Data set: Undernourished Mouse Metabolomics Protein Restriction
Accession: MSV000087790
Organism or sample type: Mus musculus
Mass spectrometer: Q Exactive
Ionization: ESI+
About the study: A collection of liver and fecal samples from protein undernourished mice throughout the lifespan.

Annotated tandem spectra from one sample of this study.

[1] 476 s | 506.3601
60.0810	181	C3H10N+
67.0543	53	C5H7+
71.0729	115
81.0698	51	C6H9+
86.0964	855	C5H12N+
95.0855	51	C7H11+
98.9841	79	H4O4P+
104.1069	999	C5H14NO+
124.9998	543	C2H6O4P+
181.0260	133	C5H10O5P+
184.0733	336	C5H15NO4P+
240.0994	62	C8H19NO5P+
365.3045	100	C23H41O3+
506.3600	974	C26H53NO6P+ precursor
Which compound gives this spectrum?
Likely formula C26H52NO6P ([M+H]+, ion C26H53NO6P+). Class: Glycerophospholipids.

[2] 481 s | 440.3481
55.0545	109	C4H7+
67.0543	132	C5H7+
69.0699	162	C5H9+
70.0651	682	C4H8N+
79.0542	83	C6H7+
81.0698	132	C6H9+
83.0854	110	C6H11+
95.0855	142	C7H11+
113.0708	555	C5H9N2O+
114.0549	139	C5H8NO2+
115.0865	197	C5H11N2O+
121.1014	85	C9H13+
159.0763	999	C6H11N2O3+
423.3210	558
Best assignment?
C24H45N3O4, seen as [M+H]+: FA 18:1 amide of citrulline. Double-bond position and branching are not determined. Class: N-acyl amide.

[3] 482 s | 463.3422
55.0545	41	C4H7+
67.0542	36
69.0699	46	C5H9+
79.0541	28
81.0699	63	C6H9+
95.0854	48	C7H11+
109.0648	29
109.1010	41	C8H13+
149.0962	81	C10H13O+
151.0754	31
165.0545	999	C9H9O3+
165.0910	146	C10H13O2+
292.2997	49
445.3290	188
Annotation?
Composition C28H47O5+; not identified further.

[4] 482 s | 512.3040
86.0963	177	C5H12N+
95.0854	131	C7H11+
104.1068	311	C5H14NO+
105.1102	81
123.0805	113	C8H11O+
126.0219	447	C2H8NO3S+
149.0959	272	C10H13O+
150.0994	112
151.0752	999	C9H11O2+
175.1111	85	C12H15O+
184.0733	235	C9H12O4+•
189.1268	75	C13H17O+
191.1063	76	C12H15O2+
374.2356	77	C19H36NO4S+
Identity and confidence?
Likely formula C27H45NO6S ([M+H]+, ion C27H46NO6S+).
Possible structures for C27H45NO6S [M+H]+ (probability): Cc1c(O)cc2c(c1C)OC(C)(CCCC(C)CCCC(C)CCC(=O)NCCS(=O)(=O)O)CC2 (in silico) 13%; something else 87%

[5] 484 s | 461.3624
55.0545	82	C4H7+
67.0542	107	C5H7+
69.0699	94	C5H9+
81.0698	253	C6H9+
95.0854	161	C7H11+
109.1012	132	C8H13+
137.0957	95	C9H13O+
149.0959	170	C10H13O+
163.1120	85	C11H15O+
165.0908	999	C10H13O2+
177.0909	76	C11H13O2+
191.1066	67	C12H15O2+
205.1221	90	C13H17O2+
443.3504	155	C29H47O3+ (H2O lost)
Identity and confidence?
Composition C29H49O4+; not identified further. Class: Prenol lipids.

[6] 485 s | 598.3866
60.0809	140	C3H10N+
67.0543	28
71.0728	52
86.0963	521	C5H12N+
98.9839	45	H4O4P+
104.1069	999	C5H14NO+
105.0698	23
124.9998	252	C2H6O4P+
184.0732	960	C5H15NO4P+
213.0317	27
274.9157	22
447.1049	22
580.3730	69
598.3864	259	C32H57NO7P+ precursor
Annotation?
Level 3: LPC 24:5 | C32H56NO7P | [M+H]+. Double-bond position and branching are not determined.

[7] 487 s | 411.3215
67.0541	51	C5H7+
69.0698	127	C5H9+
81.0698	101	C6H9+
83.0603	225	C4H7N2+
83.0854	73	C6H11+
84.0443	627	C4H6NO+
95.0853	68	C7H11+
101.0711	109	C4H9N2O+
121.1011	52	C9H13+
129.0658	445	C5H9N2O2+
130.0499	999	C5H8NO3+
147.0763	267	C5H11N2O3+
149.0961	370	C10H13O+
265.2516	86	C18H33O+
Which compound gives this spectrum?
Likely formula C23H42N2O4 ([M+H]+, ion C23H43N2O4+). Class: Carboxylic acids and derivatives.

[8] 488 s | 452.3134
55.0544	133	C4H7+
57.0702	68	C4H9+
69.0698	91	C5H9+
81.0699	83	C6H9+
83.0857	79	C6H11+
84.0809	311	C5H10N+
95.0857	70	C7H11+
137.0596	81	C8H9O2+
151.9766	74
280.2996	999	C19H38N+
298.3096	444	C19H40NO+
378.2753	86	C19H41NO4P+ (C3H6O2 lost)
434.3001	312
452.3129	648	C22H47NO6P+ precursor
What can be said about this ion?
Lipid LPE O-17:1 (C22H46NO6P, [M+H]+); chains and positions are not fixed.

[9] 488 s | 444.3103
67.0543	97	C5H7+
81.0698	170	C6H9+
91.0543	126	C7H7+
95.0855	106	C7H11+
109.1010	63	C8H13+
119.0491	183	C8H7O+
123.0439	206	C7H7O2+
136.0756	999	C8H10NO+
147.0439	95	C9H7O2+
149.0962	85	C10H13O+
165.0544	440	C9H9O3+
165.0909	394	C10H13O2+
166.0941	93
182.0810	730	C9H12NO3+
Identity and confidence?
FA 18:2 amide of tyrosine, C27H41NO4, [M+H]+ (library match). Belongs to N-acyl amide.

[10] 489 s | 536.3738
60.0809	133	C3H10N+
86.0964	537	C5H12N+
89.0596	118
104.1069	999	C5H14NO+
108.0476	182
124.9998	240	C2H6O4P+
151.0751	301	C9H11O2+
184.0731	930	C5H15NO4P+
220.0424	373
322.3109	104	C21H40NO+
386.3071	101
472.3785	204
500.3194	130
536.3730	457	C27H55NO7P+ precursor
Best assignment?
Fragments are those of a lysophosphatidylcholine. Mass fits LPC 19:1, C27H54NO7P, as [M+H]+.

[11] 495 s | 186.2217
57.0700	65	C4H9+
74.0964	61	C4H12N+
78.0972	16
90.9992	14
109.1234	19
116.9719	24
117.9594	28
118.9671	104
119.9752	118
130.1590	175	C8H20N+ (C4H8 lost)
186.2215	999	C12H28N+ precursor
What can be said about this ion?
Composition C12H28N+; not identified further. Class: Organonitrogen compounds.

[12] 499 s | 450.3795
57.0337	702	C3H5O+
67.0543	511	C5H7+
69.0699	341	C5H9+
75.0440	633	C3H7O2+
81.0698	692	C6H9+
83.0854	523	C6H11+
95.0854	999	C7H11+
97.1011	650	C7H13+
109.1011	493	C8H13+
110.0811	389
111.1168	313	C8H15+
151.0753	539	C9H11O2+
249.2574	338
267.2677	308
What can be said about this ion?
Likely formula C24H48O6 ([M+NH4]+, ion C24H52NO6+). Class: Fatty Acyls.
